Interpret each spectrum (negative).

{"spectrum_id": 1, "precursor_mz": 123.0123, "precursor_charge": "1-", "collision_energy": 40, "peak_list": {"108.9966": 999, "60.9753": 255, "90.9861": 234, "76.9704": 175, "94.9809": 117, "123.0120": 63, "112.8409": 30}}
Ion formula probably C3H7O3S-. Eluted at 920 s.
Peak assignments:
  123.0120 precursor
  108.9966 C2H5O3S-
  94.9809 CH3O3S-
  90.9861 C2H3O2S-
  76.9704 CHO2S-
  60.9753 CHOS-

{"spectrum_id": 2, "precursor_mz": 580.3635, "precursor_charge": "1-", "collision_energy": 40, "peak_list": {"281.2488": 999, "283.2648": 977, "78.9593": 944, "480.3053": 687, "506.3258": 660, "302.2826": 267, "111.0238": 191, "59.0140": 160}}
The ion is C28H55NO9P-. Eluted at 909 s.
Peak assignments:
  506.3258 C25H49NO7P-
  283.2648 C18H35O2-
  281.2488 C18H33O2-
  78.9593 O3P-
  59.0140 C2H3O2-

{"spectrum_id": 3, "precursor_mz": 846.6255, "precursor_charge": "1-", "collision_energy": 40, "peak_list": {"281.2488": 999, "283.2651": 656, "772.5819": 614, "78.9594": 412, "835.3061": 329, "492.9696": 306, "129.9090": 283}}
Ion C46H89NO10P-, likely [M+CH3COO]- of C44H86NO8P; structure open. Likely class: Glycerophospholipids. Eluted at 950 s.
Peak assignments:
  283.2651 C18H35O2-
  281.2488 C18H33O2-
  78.9594 O3P-

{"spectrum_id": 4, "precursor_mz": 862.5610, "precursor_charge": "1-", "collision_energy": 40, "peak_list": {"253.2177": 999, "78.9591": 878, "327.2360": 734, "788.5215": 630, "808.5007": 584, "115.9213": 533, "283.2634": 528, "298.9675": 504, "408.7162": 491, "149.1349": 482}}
Fragments are those of a phosphatidylcholine. Mass fits PC 16:1_22:6, C46H78NO8P, as [M+CH3COO]-. Eluted at 946 s.
Peak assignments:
  253.2177 C16H29O2-
  149.1349 C11H17-
  78.9591 O3P-

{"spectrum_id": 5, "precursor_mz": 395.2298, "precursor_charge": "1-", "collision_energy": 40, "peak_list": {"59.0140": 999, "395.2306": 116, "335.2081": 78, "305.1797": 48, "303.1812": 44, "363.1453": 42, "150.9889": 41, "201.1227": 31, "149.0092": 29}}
Ion formula probably C18H35O9-. This ion alone may not settle the call. Eluted at 919 s.
Peak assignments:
  395.2306 precursor
  335.2081 C16H31O7-
  303.1812 C15H27O6-
  150.9889 C3H3O7-
  59.0140 C2H3O2-

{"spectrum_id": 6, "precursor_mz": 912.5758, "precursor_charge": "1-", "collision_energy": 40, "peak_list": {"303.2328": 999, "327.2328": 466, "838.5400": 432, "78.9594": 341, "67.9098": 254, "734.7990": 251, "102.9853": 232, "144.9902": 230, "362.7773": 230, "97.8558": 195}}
Lipid: PC 20:4_22:6 (C50H80NO8P, [M+CH3COO]-). Eluted at 944 s.
Peak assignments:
  838.5400 C49H77NO8P-
  327.2328 C22H31O2-
  303.2328 C20H31O2-
  144.9902 CH6O6P-
  78.9594 O3P-

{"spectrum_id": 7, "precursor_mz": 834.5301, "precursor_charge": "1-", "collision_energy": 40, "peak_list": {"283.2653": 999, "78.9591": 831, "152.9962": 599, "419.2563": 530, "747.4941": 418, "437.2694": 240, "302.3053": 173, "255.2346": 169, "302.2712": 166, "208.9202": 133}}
Ion C46H77NO10P-, likely [M-H]- of C46H78NO10P; structure open. Eluted at 955 s.
Peak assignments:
  437.2694 C21H42O7P-
  302.2712 C17H36NO3-
  283.2653 C18H35O2-
  255.2346 C16H31O2-
  152.9962 C3H6O5P-
  78.9591 O3P-

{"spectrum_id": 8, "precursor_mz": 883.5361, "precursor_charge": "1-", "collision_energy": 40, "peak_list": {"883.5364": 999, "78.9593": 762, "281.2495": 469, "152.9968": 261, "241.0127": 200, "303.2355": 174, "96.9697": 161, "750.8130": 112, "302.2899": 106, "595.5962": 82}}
Fragments are those of a phosphatidylinositol. Mass fits PI 18:1_20:4, C47H81O13P, as [M-H]-. Eluted at 956 s.
Peak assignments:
  883.5364 precursor
  281.2495 C18H33O2-
  241.0127 C6H10O8P-
  152.9968 C3H6O5P-
  96.9697 H2O4P-
  78.9593 O3P-

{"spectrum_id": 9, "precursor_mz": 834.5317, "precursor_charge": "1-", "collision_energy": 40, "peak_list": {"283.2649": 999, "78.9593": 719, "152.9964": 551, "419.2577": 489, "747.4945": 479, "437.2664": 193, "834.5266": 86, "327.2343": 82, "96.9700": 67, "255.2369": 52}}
[M-H]- of PS 18:0_22:6, C46H78NO10P (rule-based lipid annotation). Eluted at 933 s.
Peak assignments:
  834.5266 precursor
  419.2577 C21H40O6P-
  327.2343 C22H31O2-
  283.2649 C18H35O2-
  152.9964 C3H6O5P-
  96.9700 H2O4P-
  78.9593 O3P-

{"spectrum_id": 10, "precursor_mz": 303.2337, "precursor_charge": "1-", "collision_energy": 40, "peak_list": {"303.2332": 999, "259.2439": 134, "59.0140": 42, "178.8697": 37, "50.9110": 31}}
The ion is C20H31O2-. Likely class: Fatty Acyls. May be an in-source fragment. Eluted at 935 s.
Peak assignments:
  303.2332 precursor
  259.2439 C19H31-
  59.0140 C2H3O2-

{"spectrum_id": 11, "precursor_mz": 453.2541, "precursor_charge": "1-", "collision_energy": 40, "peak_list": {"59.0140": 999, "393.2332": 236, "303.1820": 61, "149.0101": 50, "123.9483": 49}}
Level 4: C21H41O8S-. Eluted at 920 s.
Peak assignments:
  393.2332 C19H37O6S-
  303.1820 C15H27O6-
  149.0101 C4H5O6-
  59.0140 C2H3O2-

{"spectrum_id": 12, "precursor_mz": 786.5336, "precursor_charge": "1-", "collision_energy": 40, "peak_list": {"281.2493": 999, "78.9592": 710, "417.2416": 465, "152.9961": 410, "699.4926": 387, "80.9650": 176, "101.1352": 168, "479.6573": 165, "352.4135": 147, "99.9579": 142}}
Ion C42H77NO10P-, likely [M-H]- of C42H78NO10P; structure open. Eluted at 929 s.
Peak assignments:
  417.2416 C21H38O6P-
  281.2493 C18H33O2-
  152.9961 C3H6O5P-
  78.9592 O3P-

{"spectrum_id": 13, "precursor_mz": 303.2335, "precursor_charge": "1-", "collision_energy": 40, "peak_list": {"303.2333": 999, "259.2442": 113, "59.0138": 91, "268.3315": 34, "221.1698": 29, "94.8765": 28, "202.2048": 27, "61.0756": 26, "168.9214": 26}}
The ion is C20H31O2-. May be an in-source fragment. Eluted at 924 s.
Peak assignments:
  303.2333 precursor
  259.2442 C19H31-
  59.0138 C2H3O2-

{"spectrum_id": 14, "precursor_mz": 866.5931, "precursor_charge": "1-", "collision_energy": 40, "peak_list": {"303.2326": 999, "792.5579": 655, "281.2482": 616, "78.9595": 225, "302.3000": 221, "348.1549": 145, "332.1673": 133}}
PC 18:1_20:4, C46H82NO8P, [M+CH3COO]-; phosphatidylcholine by its class-specific fragments. Eluted at 907 s.
Peak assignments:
  792.5579 C45H79NO8P-
  332.1673 C22H22NO2-
  78.9595 O3P-

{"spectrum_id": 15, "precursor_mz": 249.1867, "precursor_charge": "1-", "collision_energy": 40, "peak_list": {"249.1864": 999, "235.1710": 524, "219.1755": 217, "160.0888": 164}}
Ion C16H25O2-, likely [M-H]- of C16H26O2; structure open. Eluted at 941 s.
Peak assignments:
  249.1864 precursor
  235.1710 C15H23O2-
  219.1755 C15H23O-
Candidates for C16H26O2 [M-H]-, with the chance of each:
  2,6-ditert-butyl-4-(methoxymethyl)phenol, COCc1cc(C(C)(C)C)c(O)c(C(C)(C)C)c1, p=28%
  4-(methoxymethyl)-2,6-bis(2-methylpropyl)phenol, COCc1cc(CC(C)C)c(O)c(CC(C)C)c1, p=6%
  Cc1cc(C(C)(C)CC(C)(C)C)cc(CO)c1O, p=6%
  2,6-di(butan-2-yl)-4-(methoxymethyl)phenol, CCC(C)c1cc(COC)cc(C(C)CC)c1O, p=4%
  none of these, p=56%

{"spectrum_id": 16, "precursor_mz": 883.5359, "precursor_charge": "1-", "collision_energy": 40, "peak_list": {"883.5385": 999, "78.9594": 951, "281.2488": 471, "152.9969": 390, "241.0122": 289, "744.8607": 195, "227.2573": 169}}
Ion C47H80O13P-, likely [M-H]- of C47H81O13P; structure open. Eluted at 945 s.
Peak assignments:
  883.5385 precursor
  281.2488 C18H33O2-
  241.0122 C6H10O8P-
  152.9969 C3H6O5P-
  78.9594 O3P-

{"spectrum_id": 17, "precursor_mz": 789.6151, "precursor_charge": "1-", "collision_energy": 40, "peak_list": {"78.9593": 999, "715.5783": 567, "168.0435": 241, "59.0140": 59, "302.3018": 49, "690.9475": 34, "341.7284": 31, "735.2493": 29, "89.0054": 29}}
Lipid SM 36:1;O2 (C41H83N2O6P, [M+CH3COO]-); chains and positions are not fixed. Eluted at 945 s.
Peak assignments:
  715.5783 C40H80N2O6P-
  168.0435 C4H11NO4P-
  78.9593 O3P-
  59.0140 C2H3O2-

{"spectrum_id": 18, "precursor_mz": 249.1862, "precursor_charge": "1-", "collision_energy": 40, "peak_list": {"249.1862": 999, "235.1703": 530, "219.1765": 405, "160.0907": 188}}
Ion C16H25O2-, likely [M-H]- of C16H26O2; structure open. Eluted at 950 s.
Peak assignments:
  249.1862 precursor
  235.1703 C15H23O2-
  219.1765 C15H23O-
  160.0907 C11H12O-•
Candidates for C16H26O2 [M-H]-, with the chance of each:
  2,6-ditert-butyl-4-(methoxymethyl)phenol, COCc1cc(C(C)(C)C)c(O)c(C(C)(C)C)c1, p=28%
  4-(methoxymethyl)-2,6-bis(2-methylpropyl)phenol, COCc1cc(CC(C)C)c(O)c(CC(C)C)c1, p=6%
  Cc1cc(C(C)(C)CC(C)(C)C)cc(CO)c1O, p=6%
  2,6-di(butan-2-yl)-4-(methoxymethyl)phenol, CCC(C)c1cc(COC)cc(C(C)CC)c1O, p=4%
  none of these, p=56%

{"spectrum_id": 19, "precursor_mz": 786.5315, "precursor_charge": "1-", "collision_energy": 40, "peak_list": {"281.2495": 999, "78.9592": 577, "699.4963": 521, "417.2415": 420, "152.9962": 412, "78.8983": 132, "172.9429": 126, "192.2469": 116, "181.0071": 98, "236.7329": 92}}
Lipid: PS 18:1_18:1 (C42H78NO10P, [M-H]-). Eluted at 947 s.
Peak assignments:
  417.2415 C21H38O6P-
  281.2495 C18H33O2-
  181.0071 C8H6O3P-
  152.9962 C3H6O5P-
  78.9592 O3P-

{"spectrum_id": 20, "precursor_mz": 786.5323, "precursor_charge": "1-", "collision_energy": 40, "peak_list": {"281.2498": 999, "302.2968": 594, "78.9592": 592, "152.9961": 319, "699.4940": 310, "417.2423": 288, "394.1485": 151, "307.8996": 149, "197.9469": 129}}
Ion C42H77NO10P-, likely [M-H]- of C42H78NO10P; structure open. Eluted at 918 s.
Peak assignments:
  417.2423 C21H38O6P-
  281.2498 C18H33O2-
  152.9961 C3H6O5P-
  78.9592 O3P-

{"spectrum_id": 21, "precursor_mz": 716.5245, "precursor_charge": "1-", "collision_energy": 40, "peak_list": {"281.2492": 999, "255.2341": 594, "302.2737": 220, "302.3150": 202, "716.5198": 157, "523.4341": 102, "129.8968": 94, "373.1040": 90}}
Ion C39H75NO8P-, likely [M-H]- of C39H76NO8P; structure open. Eluted at 928 s.
Peak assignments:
  716.5198 precursor
  281.2492 C18H33O2-
  255.2341 C16H31O2-

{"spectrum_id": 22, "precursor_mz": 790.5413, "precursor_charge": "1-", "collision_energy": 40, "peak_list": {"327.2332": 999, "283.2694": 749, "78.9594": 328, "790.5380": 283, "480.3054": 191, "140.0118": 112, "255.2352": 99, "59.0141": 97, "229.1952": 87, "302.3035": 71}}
Ion C45H77NO8P-, likely [M-H]- of C45H78NO8P; structure open. Eluted at 918 s.
Peak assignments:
  790.5380 precursor
  327.2332 C22H31O2-
  140.0118 C2H7NO4P-
  78.9594 O3P-
  59.0141 C2H3O2-

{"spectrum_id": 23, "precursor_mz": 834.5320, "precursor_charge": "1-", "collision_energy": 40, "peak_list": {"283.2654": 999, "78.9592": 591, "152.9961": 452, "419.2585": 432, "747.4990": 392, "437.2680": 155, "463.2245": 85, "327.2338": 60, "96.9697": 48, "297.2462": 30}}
phosphatidylserine; PS 18:0_22:6; C46H78NO10P; [M-H]-. Eluted at 922 s.
Peak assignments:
  747.4990 C43H72O8P-
  437.2680 C21H42O7P-
  419.2585 C21H40O6P-
  327.2338 C22H31O2-
  283.2654 C18H35O2-
  152.9961 C3H6O5P-
  96.9697 H2O4P-
  78.9592 O3P-

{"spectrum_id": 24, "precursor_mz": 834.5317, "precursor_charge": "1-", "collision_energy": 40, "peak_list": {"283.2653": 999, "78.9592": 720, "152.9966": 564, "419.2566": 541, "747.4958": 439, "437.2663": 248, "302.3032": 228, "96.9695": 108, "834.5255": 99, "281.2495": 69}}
Ion C46H77NO10P-, likely [M-H]- of C46H78NO10P; structure open. Likely class: Glycerophospholipids. Eluted at 944 s.
Peak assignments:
  834.5255 precursor
  419.2566 C21H40O6P-
  283.2653 C18H35O2-
  281.2495 C18H33O2-
  152.9966 C3H6O5P-
  96.9695 H2O4P-
  78.9592 O3P-

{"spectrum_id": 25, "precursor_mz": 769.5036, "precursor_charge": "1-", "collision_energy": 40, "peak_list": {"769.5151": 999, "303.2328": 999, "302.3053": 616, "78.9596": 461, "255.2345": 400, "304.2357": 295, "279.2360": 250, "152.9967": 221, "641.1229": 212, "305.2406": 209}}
Head-group and chain ions give phosphatidylglycerol (or its isomer BMP): PG 16:0_20:4, C42H75O10P, [M-H]-. Eluted at 947 s.
Peak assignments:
  303.2328 C20H31O2-
  255.2345 C16H31O2-
  152.9967 C3H6O5P-
  78.9596 O3P-

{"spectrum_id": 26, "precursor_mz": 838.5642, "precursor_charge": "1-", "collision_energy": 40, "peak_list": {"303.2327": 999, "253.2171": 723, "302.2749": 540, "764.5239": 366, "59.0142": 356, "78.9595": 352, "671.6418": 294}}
Head-group and chain ions give phosphatidylcholine: PC 16:1_20:4, C44H78NO8P, [M+CH3COO]-. Eluted at 946 s.
Peak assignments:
  764.5239 C43H75NO8P-
  253.2171 C16H29O2-
  78.9595 O3P-
  59.0142 C2H3O2-

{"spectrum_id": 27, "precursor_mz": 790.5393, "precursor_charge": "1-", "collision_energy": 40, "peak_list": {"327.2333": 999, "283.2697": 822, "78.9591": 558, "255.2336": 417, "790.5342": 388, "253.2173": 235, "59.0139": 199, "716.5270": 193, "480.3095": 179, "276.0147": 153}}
Lipid PE 40:6 (C45H78NO8P, [M-H]-); chains and positions are not fixed. Eluted at 914 s.
Peak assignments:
  790.5342 precursor
  480.3095 C23H47NO7P-
  327.2333 C22H31O2-
  255.2336 C16H31O2-
  253.2173 C16H29O2-
  78.9591 O3P-
  59.0139 C2H3O2-

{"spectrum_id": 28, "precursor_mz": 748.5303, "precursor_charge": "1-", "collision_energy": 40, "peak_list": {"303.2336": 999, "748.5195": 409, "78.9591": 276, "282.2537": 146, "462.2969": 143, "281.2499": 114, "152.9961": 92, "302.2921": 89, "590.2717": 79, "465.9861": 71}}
Ion C43H75NO7P-, likely [M-H]- of C43H76NO7P; structure open. Eluted at 916 s.
Peak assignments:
  303.2336 C20H31O2-
  281.2499 C18H33O2-
  152.9961 C3H6O5P-
  78.9591 O3P-

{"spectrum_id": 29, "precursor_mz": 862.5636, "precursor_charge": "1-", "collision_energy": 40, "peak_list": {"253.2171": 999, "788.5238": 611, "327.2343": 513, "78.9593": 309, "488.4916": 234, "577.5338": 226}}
[M+CH3COO]- of PC 16:1_22:6, C46H78NO8P (rule-based lipid annotation). Eluted at 934 s.
Peak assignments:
  788.5238 C45H75NO8P-
  577.5338 C34H74O4P-
  327.2343 C22H31O2-
  253.2171 C16H29O2-
  78.9593 O3P-

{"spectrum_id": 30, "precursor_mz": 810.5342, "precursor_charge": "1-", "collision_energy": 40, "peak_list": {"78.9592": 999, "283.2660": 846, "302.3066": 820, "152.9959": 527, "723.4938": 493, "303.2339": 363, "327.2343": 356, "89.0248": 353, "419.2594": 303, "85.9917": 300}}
Ion C44H77NO10P-, likely [M-H]- of C44H78NO10P; structure open. Likely class: Glycerophospholipids. Eluted at 915 s.
Peak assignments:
  419.2594 C28H35O3-
  327.2343 C22H31O2-
  303.2339 C20H31O2-
  302.3066 C18H40NO2-
  283.2660 C18H35O2-
  152.9959 C3H6O5P-
  89.0248 C3H5O3-
  78.9592 O3P-

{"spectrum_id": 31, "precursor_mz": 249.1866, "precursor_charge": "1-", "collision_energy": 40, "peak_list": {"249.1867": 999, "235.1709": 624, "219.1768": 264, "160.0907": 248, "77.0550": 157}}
Ion C16H25O2-, likely [M-H]- of C16H26O2; structure open. Eluted at 930 s.
Peak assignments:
  249.1867 precursor
  235.1709 C15H23O2-
  219.1768 C15H23O-
  160.0907 C11H12O-•
Candidates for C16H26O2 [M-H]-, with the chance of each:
  2,6-ditert-butyl-4-(methoxymethyl)phenol, COCc1cc(C(C)(C)C)c(O)c(C(C)(C)C)c1, p=28%
  4-(methoxymethyl)-2,6-bis(2-methylpropyl)phenol, COCc1cc(CC(C)C)c(O)c(CC(C)C)c1, p=6%
  Cc1cc(C(C)(C)CC(C)(C)C)cc(CO)c1O, p=6%
  2,6-di(butan-2-yl)-4-(methoxymethyl)phenol, CCC(C)c1cc(COC)cc(C(C)CC)c1O, p=4%
  none of these, p=56%

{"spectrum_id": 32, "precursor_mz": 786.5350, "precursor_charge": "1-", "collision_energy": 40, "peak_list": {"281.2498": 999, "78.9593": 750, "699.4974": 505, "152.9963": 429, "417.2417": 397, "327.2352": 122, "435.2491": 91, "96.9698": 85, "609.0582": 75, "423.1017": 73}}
Ion C42H77NO10P-, likely [M-H]- of C42H78NO10P; structure open. Likely class: Glycerophospholipids. Eluted at 939 s.
Peak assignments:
  699.4974 C39H72O8P-
  417.2417 C21H38O6P-
  281.2498 C18H33O2-
  152.9963 C3H6O5P-
  96.9698 H2O4P-
  78.9593 O3P-

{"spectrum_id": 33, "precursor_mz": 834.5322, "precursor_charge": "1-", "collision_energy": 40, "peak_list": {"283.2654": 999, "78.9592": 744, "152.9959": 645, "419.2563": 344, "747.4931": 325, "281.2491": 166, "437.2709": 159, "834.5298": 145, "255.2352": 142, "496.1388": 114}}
Ion C46H77NO10P-, likely [M-H]- of C46H78NO10P; structure open. Eluted at 956 s.
Peak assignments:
  834.5298 precursor
  496.1388 C22H27NO10P-
  437.2709 C28H37O4-
  283.2654 C18H35O2-
  281.2491 C18H33O2-
  152.9959 C3H6O5P-
  78.9592 O3P-

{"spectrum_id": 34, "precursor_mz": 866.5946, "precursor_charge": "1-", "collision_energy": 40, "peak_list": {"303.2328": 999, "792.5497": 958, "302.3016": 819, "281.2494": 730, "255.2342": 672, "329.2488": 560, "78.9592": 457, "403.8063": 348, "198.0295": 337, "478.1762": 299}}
Ion C48H85NO10P-, likely [M+CH3COO]- of C46H82NO8P; structure open. Eluted at 919 s.
Peak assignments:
  329.2488 C22H33O2-
  303.2328 C20H31O2-
  281.2494 C18H33O2-
  255.2342 C16H31O2-
  78.9592 O3P-

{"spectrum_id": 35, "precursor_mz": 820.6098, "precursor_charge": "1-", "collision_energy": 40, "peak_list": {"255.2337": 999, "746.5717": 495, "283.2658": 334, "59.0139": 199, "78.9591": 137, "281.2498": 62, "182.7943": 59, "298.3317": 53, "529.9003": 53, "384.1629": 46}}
Fragments are those of a phosphatidylcholine. Mass fits PC 16:0_18:0, C42H84NO8P, as [M+CH3COO]-. Eluted at 941 s.
Peak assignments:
  746.5717 C41H81NO8P-
  283.2658 C18H35O2-
  281.2498 C18H33O2-
  255.2337 C16H31O2-
  78.9591 O3P-
  59.0139 C2H3O2-

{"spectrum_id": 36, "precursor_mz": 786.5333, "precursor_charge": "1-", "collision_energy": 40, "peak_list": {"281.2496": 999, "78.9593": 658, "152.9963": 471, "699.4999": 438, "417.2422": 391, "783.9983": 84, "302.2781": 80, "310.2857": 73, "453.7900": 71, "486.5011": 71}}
Lipid: PS 18:1_18:1 (C42H78NO10P, [M-H]-). Eluted at 940 s.
Peak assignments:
  699.4999 C39H72O8P-
  417.2422 C21H38O6P-
  281.2496 C18H33O2-
  152.9963 C3H6O5P-
  78.9593 O3P-

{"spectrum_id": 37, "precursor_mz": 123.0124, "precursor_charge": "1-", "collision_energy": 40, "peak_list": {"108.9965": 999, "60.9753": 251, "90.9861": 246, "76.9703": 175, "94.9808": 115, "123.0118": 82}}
Ion formula probably C3H7O3S-. Eluted at 952 s.
Peak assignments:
  123.0118 precursor
  108.9965 C2H5O3S-
  94.9808 CH3O3S-
  90.9861 C2H3O2S-
  76.9703 CHO2S-
  60.9753 CHOS-

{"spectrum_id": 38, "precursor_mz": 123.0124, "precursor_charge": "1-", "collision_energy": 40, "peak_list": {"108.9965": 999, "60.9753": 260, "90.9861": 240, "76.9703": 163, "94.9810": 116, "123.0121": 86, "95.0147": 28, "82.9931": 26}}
Ion formula probably C3H7O3S-. Eluted at 941 s.
Peak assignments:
  123.0121 precursor
  108.9965 C2H5O3S-
  94.9810 CH3O3S-
  90.9861 C2H3O2S-
  76.9703 CHO2S-
  60.9753 CHOS-

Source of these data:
Species: Mus musculus
Mass spectrometer: Thermo Q Exactive HF hybrid Orbitrap
Material: anterior cingulate cortex
Genotype: FMR1 knockout
Sample metadata: chromatography: Reversed phase; Thermo Hypersil GOLD aQ (100 x 2.1mm,1.9um); sample source: Anterior Cingulate Cortex; treatment: KO
Data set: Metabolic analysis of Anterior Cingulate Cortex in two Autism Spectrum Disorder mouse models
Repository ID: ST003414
